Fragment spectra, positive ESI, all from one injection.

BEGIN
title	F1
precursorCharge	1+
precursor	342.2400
342.238 -> I=100 (C17H32N3O4+ (precursor))
229.157 -> I=80 (C11H21N2O3+)
340.191 -> I=38
134.097 -> I=31 (C9H12N+)
211.149 -> I=25 (C16H19+)
86.095 -> I=24 (C5H12N+)
183.154 -> I=17
213.159 -> I=11 (C11H21N2O2+)
332.677 -> I=10
199.111 -> I=9
230.157 -> I=9 (C15H20NO+)
116.072 -> I=8 (C5H10NO2+)
185.165 -> I=8 (C10H21N2O+)
197.136 -> I=7
223.107 -> I=7
261.144 -> I=7
135.100 -> I=6
129.102 -> I=5 (C6H13N2O+)
215.143 -> I=5 (C15H19O+)
276.165 -> I=5
212.102 -> I=5 (C9H14N3O3+)
337.158 -> I=5
198.131 -> I=5
243.123 -> I=5
294.182 -> I=4 (C15H24N3O3+ (C2H8O lost))
128.107 -> I=4 (C7H14NO+)
228.153 -> I=4
340.046 -> I=4
130.093 -> I=4
213.132 -> I=4
287.161 -> I=4
201.120 -> I=4
296.162 -> I=4
132.098 -> I=3
226.163 -> I=3
340.112 -> I=3
END
Ion C17H32N3O4+, likely [M+H]+ of C17H31N3O4; structure open. Eluted at 170 s.

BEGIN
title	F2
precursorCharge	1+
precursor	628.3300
415.220 -> I=100
628.327 -> I=70 (C27H46N7O10+ (precursor))
284.125 -> I=28
416.222 -> I=19
186.125 -> I=14 (C8H16N3O2+)
155.082 -> I=13 (C7H11N2O2+)
243.136 -> I=8
318.163 -> I=6
187.072 -> I=5
397.210 -> I=5
417.221 -> I=5
256.131 -> I=4
END
Ion C27H46N7O10+, likely [M+H]+ of C27H45N7O10; structure open. Eluted at 155 s.
Structure candidates for C27H45N7O10 [M+H]+, most likely first: CCC(C)C(NC(=O)C(CCC(=O)O)NC(=O)CNC(=O)C1CCCN1C(=O)C(NC(=O)C(N)CC(N)=O)C(C)C)C(=O)O (in silico): 8% | CC(C)CC(NC(=O)C(CCC(=O)O)NC(=O)CNC(=O)C1CCCN1C(=O)C(NC(=O)C(N)CC(N)=O)C(C)C)C(=O)O (in silico): 3% | other: 89%

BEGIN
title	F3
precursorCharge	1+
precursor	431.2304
431.229 -> I=100 (C22H31N4O5+ (precursor))
169.098 -> I=66 (C8H13N2O2+)
316.170 -> I=48
141.104 -> I=48 (C7H13N2O+)
120.080 -> I=38 (C8H10N+)
116.070 -> I=22 (C5H10NO2+)
263.140 -> I=21 (C14H19N2O3+)
217.136 -> I=17 (C13H17N2O+)
245.129 -> I=16 (C14H17N2O2+)
86.096 -> I=12 (C5H12N+)
429.192 -> I=11
229.158 -> I=11 (C16H21O+)
183.148 -> I=8 (C10H19N2O+)
242.152 -> I=8
142.107 -> I=7
288.174 -> I=7
393.208 -> I=7
155.120 -> I=7 (C8H15N2O+)
279.153 -> I=7 (C18H19N2O+)
126.055 -> I=6 (C6H8NO2+)
201.128 -> I=6 (C14H17O+)
230.110 -> I=6
237.162 -> I=6 (C13H21N2O2+)
201.107 -> I=6
305.671 -> I=6
129.104 -> I=6 (C6H13N2O+)
317.190 -> I=6
144.077 -> I=5 (C5H10N3O2+)
181.102 -> I=5 (C14H13+)
396.151 -> I=5
110.071 -> I=5 (C5H8N3+)
188.142 -> I=5
199.058 -> I=5
354.207 -> I=5
126.089 -> I=5
317.171 -> I=5
END
Ion C22H31N4O5+, likely [M+H]+ of C22H30N4O5; structure open. Eluted at 176 s.
Structure candidates for C22H30N4O5 [M+H]+, most likely first: CC(N)C(=O)N1CCCC1C(=O)NC(Cc1ccccc1)C(=O)N1CCCC1C(=O)O (in silico): 22% | other: 78%

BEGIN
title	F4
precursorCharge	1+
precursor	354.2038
116.070 -> I=100 (C5H10NO2+)
211.144 -> I=58 (C11H19N2O2+)
239.139 -> I=47 (C12H19N2O3+)
126.055 -> I=31 (C6H8NO2+)
354.201 -> I=21 (C17H28N3O5+ (precursor))
98.059 -> I=15 (C5H8NO+)
240.141 -> I=13
213.123 -> I=12 (C10H17N2O3+)
210.114 -> I=9 (C11H16NO3+)
212.148 -> I=7
117.077 -> I=7
352.185 -> I=6
164.077 -> I=5
211.114 -> I=4 (C15H15O+)
END
Ion C17H28N3O5+, likely [M+H]+ of C17H27N3O5; structure open. Eluted at 177 s.
Structure candidates for C17H27N3O5 [M+H]+, most likely first: CCC(C)C(NC(=O)C1CCCN1C=O)C(=O)N1CCCC1C(=O)O (in silico): 12% | CC(C)CC(NC(=O)C1CCCN1C=O)C(=O)N1CCCC1C(=O)O (in silico): 6% | other: 82%

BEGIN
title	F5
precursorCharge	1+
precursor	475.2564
475.258 -> I=100 (C24H35N4O6+ (precursor))
169.134 -> I=36 (C9H17N2O+)
136.076 -> I=33 (C8H10NO+)
473.239 -> I=31
197.130 -> I=27 (C10H17N2O2+)
233.131 -> I=27
360.195 -> I=24 (C19H26N3O4+)
358.180 -> I=22
259.111 -> I=16
261.120 -> I=10 (C9H17N4O5+)
362.208 -> I=10 (C19H28N3O4+)
376.185 -> I=9 (C19H26N3O5+ (C5H9NO lost))
279.132 -> I=9
334.211 -> I=9
116.071 -> I=6 (C5H10NO2+)
215.141 -> I=6 (C10H19N2O3+)
243.095 -> I=6 (C17H11N2+)
211.150 -> I=5 (C16H19+)
120.050 -> I=5
242.152 -> I=4
129.103 -> I=4 (C6H13N2O+)
359.186 -> I=4
262.122 -> I=4
348.194 -> I=4
114.092 -> I=4 (C6H12NO+)
182.120 -> I=4 (C10H16NO2+)
129.071 -> I=4 (C10H9+)
343.127 -> I=4 (C18H19N2O5+)
190.055 -> I=4
361.190 -> I=4
455.202 -> I=4
235.141 -> I=4 (C8H19N4O4+)
463.916 -> I=3
218.119 -> I=3 (C13H16NO2+)
377.210 -> I=3 (C20H29N2O5+ (C4H6N2O lost))
164.072 -> I=3 (C9H10NO2+)
END
Ion C24H35N4O6+, likely [M+H]+ of C24H34N4O6; structure open. Eluted at 151 s.
Structure candidates for C24H34N4O6 [M+H]+, most likely first: CC(C)C(N)C(=O)N1CCCC1C(=O)NC(Cc1ccc(O)cc1)C(=O)N1CCCC1C(=O)O (in silico): 8% | CC(C)C(NC(=O)C1CCCN1C(=O)C(N)Cc1ccc(O)cc1)C(=O)N1CCCC1C(=O)O (in silico): 4% | CC(C)C(NC(=O)C1CCCN1)C(=O)NC(Cc1ccc(O)cc1)C(=O)N1CCCC1C(=O)O (in silico): 3% | other: 85%

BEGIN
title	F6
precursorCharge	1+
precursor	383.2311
268.166 -> I=100 (C13H22N3O3+)
155.082 -> I=81 (C7H11N2O2+)
383.228 -> I=67 (C18H31N4O5+ (precursor))
127.087 -> I=42 (C6H11N2O+)
240.171 -> I=31 (C12H22N3O2+)
116.070 -> I=22 (C5H10NO2+)
86.096 -> I=21 (C5H12N+)
215.144 -> I=18 (C15H19O+)
269.158 -> I=10
381.206 -> I=10
128.090 -> I=10
197.134 -> I=8 (C15H17+)
271.091 -> I=7
175.113 -> I=7 (C12H15O+)
229.156 -> I=7 (C11H21N2O3+)
331.219 -> I=7
364.226 -> I=7
114.054 -> I=6
241.179 -> I=6 (C14H25O3+)
239.133 -> I=6
129.100 -> I=6
130.067 -> I=6 (C9H8N+)
251.137 -> I=6 (C8H19N4O5+)
286.177 -> I=5 (C13H24N3O4+ (C5H7NO lost))
123.059 -> I=5
320.198 -> I=5 (C17H26N3O3+ (CH5NO2 lost))
211.146 -> I=5 (C11H19N2O2+)
224.150 -> I=5 (C9H22NO5+)
266.136 -> I=5
230.159 -> I=5
273.134 -> I=5
365.209 -> I=5
366.251 -> I=5
267.132 -> I=4 (C13H19N2O4+)
306.805 -> I=4
268.059 -> I=4
END
Ion C18H31N4O5+, likely [M+H]+ of C18H30N4O5; structure open. Class: Polypeptides. Eluted at 163 s.
Structure candidates for C18H30N4O5 [M+H]+, most likely first: CCC(C)C(NC(=O)C1CCCN1C(=O)CN)C(=O)N1CCCC1C(=O)O: 21% | CC(C)CC(NC(=O)C1CCCN1C(=O)CN)C(=O)N1CCCC1C(=O)O (in silico): 8% | other: 71%

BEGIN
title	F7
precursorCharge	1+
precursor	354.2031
116.071 -> I=100 (C5H10NO2+)
211.146 -> I=60 (C11H19N2O2+)
239.140 -> I=49 (C12H19N2O3+)
126.055 -> I=28 (C6H8NO2+)
354.200 -> I=17 (C17H28N3O5+ (precursor))
98.060 -> I=11 (C5H8NO+)
240.143 -> I=11
212.150 -> I=11
213.127 -> I=9
127.060 -> I=6
352.223 -> I=5
117.075 -> I=4
END
Ion C17H28N3O5+, likely [M+H]+ of C17H27N3O5; structure open. Eluted at 175 s.
Structure candidates for C17H27N3O5 [M+H]+, most likely first: CCC(C)C(NC(=O)C1CCCN1C=O)C(=O)N1CCCC1C(=O)O (in silico): 12% | CC(C)CC(NC(=O)C1CCCN1C=O)C(=O)N1CCCC1C(=O)O (in silico): 6% | other: 82%

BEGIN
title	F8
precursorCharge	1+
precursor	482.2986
482.299 -> I=100 (C23H40N5O6+ (precursor))
155.083 -> I=13 (C7H11N2O2+)
367.235 -> I=9 (C18H31N4O4+)
339.240 -> I=8 (C17H31N4O3+)
139.088 -> I=6 (C7H11N2O+)
127.088 -> I=5 (C6H11N2O+)
183.152 -> I=4 (C10H19N2O+)
240.171 -> I=4 (C12H22N3O2+)
254.153 -> I=3
340.242 -> I=2
157.100 -> I=2 (C12H13+)
211.146 -> I=2 (C11H19N2O2+)
225.161 -> I=2 (C12H21N2O2+)
168.140 -> I=2 (C10H18NO+)
86.097 -> I=2 (C5H12N+)
116.069 -> I=2
268.168 -> I=2 (C13H22N3O3+)
465.269 -> I=1 (C23H37N4O6+ (NH3 lost))
209.128 -> I=1
480.270 -> I=1
480.225 -> I=1
383.231 -> I=1 (C18H31N4O5+ (C5H9NO lost))
237.125 -> I=1 (C12H17N2O3+)
349.224 -> I=1 (C18H29N4O3+)
368.238 -> I=1
212.144 -> I=1 (C15H18N+)
213.131 -> I=1
226.163 -> I=1
385.240 -> I=1
155.033 -> I=1
136.080 -> I=1
289.122 -> I=1
479.262 -> I=1
140.091 -> I=1
239.175 -> I=1 (C13H23N2O2+)
368.126 -> I=1
END
Ion C23H40N5O6+, likely [M+H]+ of C23H39N5O6; structure open. Eluted at 155 s.

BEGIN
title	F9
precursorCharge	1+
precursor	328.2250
328.225 -> I=100 (C16H30N3O4+ (precursor))
213.161 -> I=61 (C11H21N2O2+)
116.071 -> I=27 (C5H10NO2+)
229.156 -> I=23 (C11H21N2O3+ (C5H9NO lost))
86.096 -> I=19 (C5H12N+)
196.135 -> I=8 (C11H18NO2+)
167.156 -> I=7 (C10H19N2+)
214.165 -> I=6
212.092 -> I=5 (C10H14NO4+)
100.074 -> I=4
213.124 -> I=4 (C10H17N2O3+)
311.203 -> I=3
197.131 -> I=3 (C10H17N2O2+)
182.119 -> I=3 (C10H16NO2+)
215.141 -> I=3 (C10H19N2O3+)
168.142 -> I=2
230.157 -> I=2
END
Ion C16H30N3O4+, likely [M+H]+ of C16H29N3O4; structure open. Class: Carboxylic acids and derivatives. Eluted at 150 s.
Structure candidates for C16H29N3O4 [M+H]+, most likely first: Val-Leu-Pro, CC(C)CC(NC(=O)C(N)C(C)C)C(=O)N1CCCC1C(=O)O: 15% | Val-Ile-Pro, CCC(C)C(NC(=O)C(N)C(C)C)C(=O)N1CCCC1C(=O)O: 10% | Ile-Val-Pro, CCC(C)C(N)C(=O)NC(C(=O)N1CCCC1C(=O)O)C(C)C: 5% | Leu-Val-Pro, CC(C)CC(N)C(=O)NC(C(=O)N1CCCC1C(=O)O)C(C)C: 5% | other: 65%

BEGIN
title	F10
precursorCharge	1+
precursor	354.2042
116.070 -> I=100 (C5H10NO2+)
211.146 -> I=73 (C11H19N2O2+)
239.140 -> I=43 (C12H19N2O3+)
126.056 -> I=42 (C6H8NO2+)
98.060 -> I=15 (C5H8NO+)
354.205 -> I=12 (C17H28N3O5+ (precursor))
240.142 -> I=10
86.094 -> I=8
352.190 -> I=8
210.117 -> I=7
117.073 -> I=5
337.140 -> I=5
136.076 -> I=5 (C8H10NO+)
336.188 -> I=4
127.060 -> I=4
END
Ion C17H28N3O5+, likely [M+H]+ of C17H27N3O5; structure open. Eluted at 178 s.
Structure candidates for C17H27N3O5 [M+H]+, most likely first: CCC(C)C(NC(=O)C1CCCN1C=O)C(=O)N1CCCC1C(=O)O (in silico): 12% | CC(C)CC(NC(=O)C1CCCN1C=O)C(=O)N1CCCC1C(=O)O (in silico): 6% | other: 82%

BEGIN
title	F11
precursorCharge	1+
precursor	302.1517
302.152 -> I=100 (C16H20N3O3+ (precursor))
285.121 -> I=93 (C16H17N2O3+ (NH3 lost))
159.093 -> I=80 (C10H11N2+)
132.081 -> I=30 (C9H10N+)
300.200 -> I=28
116.070 -> I=19 (C5H10NO2+)
160.097 -> I=18
170.062 -> I=16 (C11H8NO+)
86.095 -> I=10 (C5H12N+)
114.053 -> I=10
286.131 -> I=10
229.158 -> I=9
115.055 -> I=9 (C9H7+)
143.087 -> I=8 (C11H11+)
144.079 -> I=8
136.079 -> I=7
193.138 -> I=7
172.058 -> I=6
132.103 -> I=6 (C6H14NO2+)
287.128 -> I=5
160.076 -> I=5 (C10H10NO+)
130.055 -> I=5
255.087 -> I=5
246.134 -> I=5
184.087 -> I=5 (C11H10N3+)
213.128 -> I=5 (C15H17O+ (CH3N3O2 lost))
201.120 -> I=5
145.089 -> I=4
250.164 -> I=4
283.164 -> I=4
300.150 -> I=4
268.184 -> I=4
END
The ion is C16H20N3O3+. Eluted at 154 s.

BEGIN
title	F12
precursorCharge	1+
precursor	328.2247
328.225 -> I=100 (C16H30N3O4+ (precursor))
213.162 -> I=65 (C11H21N2O2+)
116.071 -> I=28 (C5H10NO2+)
229.156 -> I=27 (C11H21N2O3+ (C5H9NO lost))
86.096 -> I=18 (C5H12N+)
311.161 -> I=14
214.165 -> I=9
196.136 -> I=8 (C11H18NO2+)
212.093 -> I=6 (C10H14NO4+)
311.197 -> I=6 (C16H27N2O4+ (NH3 lost))
213.126 -> I=5 (C10H17N2O3+)
167.154 -> I=4 (C10H19N2+)
182.119 -> I=4 (C10H16NO2+)
100.076 -> I=3 (C5H10NO+)
230.158 -> I=3
184.096 -> I=3 (C9H14NO3+)
312.162 -> I=3
END
Ion C16H30N3O4+, likely [M+H]+ of C16H29N3O4; structure open. Eluted at 151 s.
Structure candidates for C16H29N3O4 [M+H]+, most likely first: Val-Leu-Pro, CC(C)CC(NC(=O)C(N)C(C)C)C(=O)N1CCCC1C(=O)O: 15% | Val-Ile-Pro, CCC(C)C(NC(=O)C(N)C(C)C)C(=O)N1CCCC1C(=O)O: 10% | Ile-Val-Pro, CCC(C)C(N)C(=O)NC(C(=O)N1CCCC1C(=O)O)C(C)C: 5% | Leu-Val-Pro, CC(C)CC(N)C(=O)NC(C(=O)N1CCCC1C(=O)O)C(C)C: 5% | other: 65%

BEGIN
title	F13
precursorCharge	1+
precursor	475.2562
475.255 -> I=100 (C24H35N4O6+ (precursor))
197.130 -> I=48 (C10H17N2O2+)
169.136 -> I=34
136.077 -> I=29 (C8H10NO+)
233.131 -> I=25 (C13H17N2O2+)
360.192 -> I=21 (C19H26N3O4+)
279.135 -> I=20 (C14H19N2O4+)
261.125 -> I=19 (C14H17N2O3+)
376.189 -> I=16 (C19H26N3O5+ (C5H9NO lost))
473.261 -> I=12
215.138 -> I=11 (C10H19N2O3+)
362.204 -> I=8
116.070 -> I=7
334.204 -> I=7 (C19H28NO4+)
86.095 -> I=6 (C5H12N+)
179.121 -> I=6
315.134 -> I=6
229.157 -> I=5 (C11H21N2O3+)
181.068 -> I=4
186.125 -> I=4 (C8H16N3O2+)
170.138 -> I=4
280.140 -> I=4
182.132 -> I=4
357.220 -> I=4 (C21H29N2O3+)
199.137 -> I=4
246.122 -> I=4
213.086 -> I=4 (C9H13N2O4+)
376.139 -> I=4
244.133 -> I=3 (C15H18NO2+)
262.115 -> I=3
472.243 -> I=3
339.146 -> I=3
283.202 -> I=3
126.060 -> I=3
173.052 -> I=3
194.100 -> I=3
END
Ion C24H35N4O6+, likely [M+H]+ of C24H34N4O6; structure open. Eluted at 149 s.
Structure candidates for C24H34N4O6 [M+H]+, most likely first: CC(C)C(N)C(=O)N1CCCC1C(=O)NC(Cc1ccc(O)cc1)C(=O)N1CCCC1C(=O)O (in silico): 23% | other: 77%

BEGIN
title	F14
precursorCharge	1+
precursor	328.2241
229.157 -> I=100 (C11H21N2O3+ (C5H9NO lost))
328.223 -> I=87 (C16H30N3O4+ (precursor))
326.209 -> I=79
311.197 -> I=49 (C16H27N2O4+ (NH3 lost))
199.145 -> I=21 (C10H19N2O2+)
116.072 -> I=16 (C5H10NO2+)
311.161 -> I=16
230.157 -> I=14 (C15H20NO+ (CH10N2O3 lost))
86.096 -> I=14 (C5H12N+)
312.202 -> I=13
213.123 -> I=13 (C10H17N2O3+)
154.127 -> I=12
196.074 -> I=11
231.173 -> I=11 (C11H23N2O3+ (C5H7NO lost))
213.161 -> I=11 (C11H21N2O2+)
179.044 -> I=10 (C8H7N2O3+)
129.104 -> I=8 (C6H13N2O+)
309.137 -> I=7
214.165 -> I=7
166.064 -> I=7 (C12H8N+)
227.077 -> I=7
120.081 -> I=6 (C8H10N+)
165.103 -> I=6 (C9H13N2O+)
182.082 -> I=5 (C9H12NO3+)
197.134 -> I=5 (C15H17+)
212.135 -> I=5
157.183 -> I=5
266.017 -> I=5
151.946 -> I=5
195.116 -> I=5 (C15H15+)
182.115 -> I=4 (C5H16N3O4+)
180.051 -> I=4
289.152 -> I=4
134.044 -> I=4 (C4H8NO4+)
313.203 -> I=4
132.109 -> I=4
END
Ion C16H30N3O4+, likely [M+H]+ of C16H29N3O4; structure open. Eluted at 157 s.

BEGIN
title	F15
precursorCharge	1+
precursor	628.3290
415.220 -> I=100
628.331 -> I=85 (C27H46N7O10+ (precursor))
284.125 -> I=31
416.222 -> I=28
155.082 -> I=14 (C7H11N2O2+)
186.125 -> I=11 (C8H16N3O2+)
243.137 -> I=10
285.129 -> I=9
187.072 -> I=7
197.130 -> I=6 (C10H17N2O2+)
256.131 -> I=6
127.089 -> I=5
497.236 -> I=5
302.141 -> I=4
END
Ion C27H46N7O10+, likely [M+H]+ of C27H45N7O10; structure open. Eluted at 153 s.
Structure candidates for C27H45N7O10 [M+H]+, most likely first: CCC(C)C(NC(=O)C(CCC(=O)O)NC(=O)CNC(=O)C1CCCN1C(=O)C(NC(=O)C(N)CC(N)=O)C(C)C)C(=O)O (in silico): 8% | CC(C)CC(NC(=O)C(CCC(=O)O)NC(=O)CNC(=O)C1CCCN1C(=O)C(NC(=O)C(N)CC(N)=O)C(C)C)C(=O)O (in silico): 3% | other: 89%

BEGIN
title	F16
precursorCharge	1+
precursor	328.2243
328.223 -> I=100 (C16H30N3O4+ (precursor))
213.161 -> I=63 (C11H21N2O2+)
116.070 -> I=32 (C5H10NO2+)
229.155 -> I=29 (C11H21N2O3+ (C5H9NO lost))
311.162 -> I=23
86.096 -> I=17 (C5H12N+)
214.165 -> I=8
196.134 -> I=8 (C11H18NO2+)
182.120 -> I=6 (C10H16NO2+)
312.167 -> I=6
213.126 -> I=6
212.091 -> I=6 (C10H14NO4+)
230.162 -> I=5
167.156 -> I=5 (C10H19N2+)
197.092 -> I=4 (C9H13N2O3+)
100.076 -> I=4 (C5H10NO+)
215.140 -> I=3 (C10H19N2O3+)
154.122 -> I=3 (C9H16NO+)
184.099 -> I=3 (C9H14NO3+)
326.203 -> I=3
END
Ion C16H30N3O4+, likely [M+H]+ of C16H29N3O4; structure open. Eluted at 152 s.

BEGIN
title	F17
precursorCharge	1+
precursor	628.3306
415.221 -> I=100
628.331 -> I=79 (C27H46N7O10+ (precursor))
284.126 -> I=26
416.225 -> I=18
243.136 -> I=13
186.127 -> I=13 (C13H16N+)
187.071 -> I=9 (C7H11N2O4+)
155.082 -> I=9 (C7H11N2O2+)
302.139 -> I=8
214.119 -> I=6 (C9H16N3O3+)
256.130 -> I=5
127.087 -> I=5 (C6H11N2O+)
261.144 -> I=5 (C11H21N2O5+)
141.105 -> I=4
285.132 -> I=4
497.229 -> I=4 (C22H33N4O9+)
END
Ion C27H46N7O10+, likely [M+H]+ of C27H45N7O10; structure open. Eluted at 154 s.
Structure candidates for C27H45N7O10 [M+H]+, most likely first: CCC(C)C(NC(=O)C(CCC(=O)O)NC(=O)CNC(=O)C1CCCN1C(=O)C(NC(=O)C(N)CC(N)=O)C(C)C)C(=O)O (in silico): 8% | CC(C)CC(NC(=O)C(CCC(=O)O)NC(=O)CNC(=O)C1CCCN1C(=O)C(NC(=O)C(N)CC(N)=O)C(C)C)C(=O)O (in silico): 3% | other: 89%

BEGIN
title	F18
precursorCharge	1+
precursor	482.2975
482.299 -> I=100 (C23H40N5O6+ (precursor))
339.238 -> I=16 (C17H31N4O3+)
155.083 -> I=16 (C7H11N2O2+)
367.237 -> I=10 (C18H31N4O4+)
183.151 -> I=9 (C10H19N2O+)
139.087 -> I=8 (C7H11N2O+)
127.086 -> I=6 (C6H11N2O+)
268.163 -> I=5 (C8H22N5O5+)
240.175 -> I=5 (C17H22N+)
116.072 -> I=5 (C5H10NO2+)
211.148 -> I=4 (C16H19+)
213.125 -> I=4 (C10H17N2O3+)
157.099 -> I=3 (C7H13N2O2+)
368.237 -> I=3 (C22H30N3O2+)
254.152 -> I=3 (C12H20N3O3+)
340.241 -> I=3
140.072 -> I=3 (C7H10NO2+)
184.151 -> I=3
168.140 -> I=3 (C10H18NO+)
225.165 -> I=2 (C17H21+)
209.134 -> I=2 (C16H17+)
270.181 -> I=2
223.150 -> I=2 (C17H19+)
365.191 -> I=2
237.126 -> I=2
384.234 -> I=2
230.159 -> I=2
350.203 -> I=1 (C13H28N5O6+)
156.081 -> I=1 (C11H10N+)
224.104 -> I=1 (C10H14N3O3+)
269.171 -> I=1 (C10H25N2O6+)
120.077 -> I=1 (C3H10N3O2+)
158.104 -> I=1
480.211 -> I=1
156.058 -> I=1
480.267 -> I=1
END
Ion C23H40N5O6+, likely [M+H]+ of C23H39N5O6; structure open. Class: Polypeptides. Eluted at 154 s.

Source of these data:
Organism or sample type: Mus musculus
Acquired on: maXis
Study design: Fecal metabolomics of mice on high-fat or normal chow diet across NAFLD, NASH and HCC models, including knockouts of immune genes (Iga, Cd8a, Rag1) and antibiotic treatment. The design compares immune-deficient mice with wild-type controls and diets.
Health: NASH, obese, no IgM
Method: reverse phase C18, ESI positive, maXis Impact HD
Treatment: high-fat diet
Extract: ethanol-water (9:1)
Antibiotics: none
Material: feces
Time: 11 months
Strain: C57Bl/6
Study: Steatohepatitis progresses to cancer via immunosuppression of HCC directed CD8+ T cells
